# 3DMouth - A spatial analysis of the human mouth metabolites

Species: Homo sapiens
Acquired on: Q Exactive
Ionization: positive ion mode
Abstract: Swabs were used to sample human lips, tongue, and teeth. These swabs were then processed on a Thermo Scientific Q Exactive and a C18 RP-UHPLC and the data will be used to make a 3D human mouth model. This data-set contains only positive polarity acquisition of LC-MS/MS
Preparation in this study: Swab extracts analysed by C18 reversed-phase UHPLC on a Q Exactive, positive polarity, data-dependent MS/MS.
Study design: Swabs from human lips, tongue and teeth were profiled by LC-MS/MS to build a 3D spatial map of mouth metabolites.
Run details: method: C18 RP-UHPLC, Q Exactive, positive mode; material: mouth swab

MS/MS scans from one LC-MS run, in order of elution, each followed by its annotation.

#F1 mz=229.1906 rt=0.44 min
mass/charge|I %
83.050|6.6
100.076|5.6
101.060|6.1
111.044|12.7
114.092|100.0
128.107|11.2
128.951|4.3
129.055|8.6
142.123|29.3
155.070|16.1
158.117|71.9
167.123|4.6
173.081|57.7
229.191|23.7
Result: Likely formula C12H24N2O2 ([M+H]+, ion C12H25N2O2+).
Peak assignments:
  83.050: C5H7O+
  100.076: C5H10NO+
  101.060: C5H9O2+
  111.044: C6H7O2+
  114.092: C6H12NO+
  128.107: C7H14NO+
  142.123: C8H16NO+
  158.117: C8H16NO2+
  229.191: precursor

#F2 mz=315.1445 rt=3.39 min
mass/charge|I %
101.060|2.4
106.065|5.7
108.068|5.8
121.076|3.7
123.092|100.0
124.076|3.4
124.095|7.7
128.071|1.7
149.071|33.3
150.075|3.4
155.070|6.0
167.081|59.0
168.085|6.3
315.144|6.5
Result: Level 4: C16H19N4O3+.
Peak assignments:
  106.065: C7H8N+
  123.092: C7H11N2+
  149.071: C8H9N2O+
  167.081: C8H11N2O2+
  315.144: precursor

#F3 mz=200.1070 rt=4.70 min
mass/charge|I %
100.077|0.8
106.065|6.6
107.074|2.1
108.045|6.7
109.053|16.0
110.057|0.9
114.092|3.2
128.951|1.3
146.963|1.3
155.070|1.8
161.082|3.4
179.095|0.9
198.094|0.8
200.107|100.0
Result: Likely formula C13H13NO ([M+H]+, ion C13H14NO+).
Peak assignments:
  106.065: C7H8N+
  107.074: C7H9N+•
  108.045: C6H6NO+
  109.053: C6H7NO+•
  200.107: precursor

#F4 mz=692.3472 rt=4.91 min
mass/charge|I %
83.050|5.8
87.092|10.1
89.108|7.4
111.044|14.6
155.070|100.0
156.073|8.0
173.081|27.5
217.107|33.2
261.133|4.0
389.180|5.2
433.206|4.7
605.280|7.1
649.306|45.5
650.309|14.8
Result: Ion formula C32H54NO15+; adduct and structure open. Another ion of the same compound would help confirm this.
Peak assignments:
  83.050: C5H7O+
  111.044: C6H7O2+
  173.081: C8H13O4+
  217.107: C10H17O5+
  389.180: C18H29O9+
  433.206: C20H33O10+
  605.280: C28H45O14+
  649.306: C30H49O15+

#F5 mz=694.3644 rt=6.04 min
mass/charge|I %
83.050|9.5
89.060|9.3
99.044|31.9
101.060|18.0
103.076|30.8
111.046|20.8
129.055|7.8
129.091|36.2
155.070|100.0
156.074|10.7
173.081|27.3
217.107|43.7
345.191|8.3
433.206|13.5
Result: Best formula C38H44FN9O3 as [M+H]+; not identified further.
Peak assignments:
  83.050: C5H7O+
  99.044: C5H7O2+
  101.060: C5H9O2+
  103.076: C5H11O2+
  111.046: C3H8FO3+
  129.055: C6H9O3+
  129.091: C7H13O2+
  217.107: C9H11N7+•

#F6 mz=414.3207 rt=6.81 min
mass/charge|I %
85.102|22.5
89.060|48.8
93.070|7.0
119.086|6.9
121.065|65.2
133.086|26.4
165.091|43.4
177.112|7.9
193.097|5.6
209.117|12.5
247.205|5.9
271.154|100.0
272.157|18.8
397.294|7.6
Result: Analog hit: MG 18:3 | [M+NH4]+ | delta +44.0262 | +C2H4O. Likely C23H40O5, observed as [M+NH4]+. Treat the relationship as a lead only.
Peak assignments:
  85.102: C6H13+
  93.070: C7H9+
  121.065: C8H9O+
  165.091: C10H13O2+
  209.117: C12H17O3+
  271.154: C14H23O5+

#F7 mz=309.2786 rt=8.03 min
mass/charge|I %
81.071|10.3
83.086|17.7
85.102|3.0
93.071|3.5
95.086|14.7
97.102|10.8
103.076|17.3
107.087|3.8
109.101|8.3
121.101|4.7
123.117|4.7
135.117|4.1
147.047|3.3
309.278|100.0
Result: Ion formula C20H37O2+; adduct and structure open.
Peak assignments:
  83.086: C6H11+
  95.086: C7H11+
  97.102: C7H13+
  103.076: C5H11O2+
  109.101: C8H13+
  121.101: C9H13+
  123.117: C9H15+
  135.117: C10H15+
  309.278: precursor

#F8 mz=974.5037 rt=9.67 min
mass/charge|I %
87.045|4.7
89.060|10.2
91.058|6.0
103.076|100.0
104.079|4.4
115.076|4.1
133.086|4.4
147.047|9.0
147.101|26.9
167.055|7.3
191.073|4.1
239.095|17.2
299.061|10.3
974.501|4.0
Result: Unknown.

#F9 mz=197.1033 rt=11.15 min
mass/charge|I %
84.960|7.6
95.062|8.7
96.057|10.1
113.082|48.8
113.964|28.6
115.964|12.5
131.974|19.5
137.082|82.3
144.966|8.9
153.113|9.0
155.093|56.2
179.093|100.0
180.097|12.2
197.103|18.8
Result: Likely formula C8H12N4O2 ([M+H]+, ion C8H13N4O2+).
Peak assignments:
  113.082: C4H9N4+
  137.082: C6H9N4+
  153.113: C7H13N4+
  155.093: C6H11N4O+
  179.093: C8H11N4O+
  197.103: precursor
